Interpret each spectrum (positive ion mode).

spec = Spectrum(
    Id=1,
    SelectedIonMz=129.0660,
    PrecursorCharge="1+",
    peaks={111.0551: (100, "C5H7N2O+"), 87.0552: (25, "C3H7N2O+"), 83.0603: (41, "C4H7N2+"), 82.0524: 60, 81.0446: (9, "C4H5N2+"), 70.0286: (7, "C3H4NO+")}
)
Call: Ion C5H9N2O2+, likely [M+H]+ of C5H8N2O2; structure open. Class: Azoles. Confidence 0.98. Retention 1.8 min.
Chance of each structure for C5H8N2O2 [M+H]+: 2-(1H-imidazol-5-yl)ethane-1,1-diol, OC(O)Cc1cnc[nH]1: 0.48; 1-(1H-imidazol-5-yl)ethane-1,2-diol, OCC(O)c1cnc[nH]1: 0.16; [4-(hydroxymethyl)-1H-imidazol-5-yl]methanol, OCc1nc[nH]c1CO: 0.04; none of these: 0.32

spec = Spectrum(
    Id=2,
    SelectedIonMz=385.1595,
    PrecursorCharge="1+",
    peaks={385.1579: (100, "C16H22N6NaO4+ (precursor)"), 274.1265: (1, "C11H17N5NaO2+"), 271.0791: (11, "C11H12N4NaO3+"), 243.0843: (15, "C10H12N4NaO2+"), 227.0895: (1, "C10H12N4NaO+"), 137.0682: (1, "C5H10N2NaO+")}
)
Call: Neutral formula C16H22N6O4 ([M+Na]+); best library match Thyrotropin releasing hormone, SMILES NC(=O)C1CCCN1C(=O)C(Cc1cnc[nH]1)NC(=O)C1CCC(=O)N1. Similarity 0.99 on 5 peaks. Retention 1.8 min.

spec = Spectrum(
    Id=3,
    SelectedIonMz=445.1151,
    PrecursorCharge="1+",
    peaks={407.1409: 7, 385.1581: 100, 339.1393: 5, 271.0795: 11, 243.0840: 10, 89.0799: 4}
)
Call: Unknown. Retention 1.9 min.

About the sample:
Acquired on: Thermo Fusion
Run details: material: metabolite standards; run type: standard; method: positive ion mode
Data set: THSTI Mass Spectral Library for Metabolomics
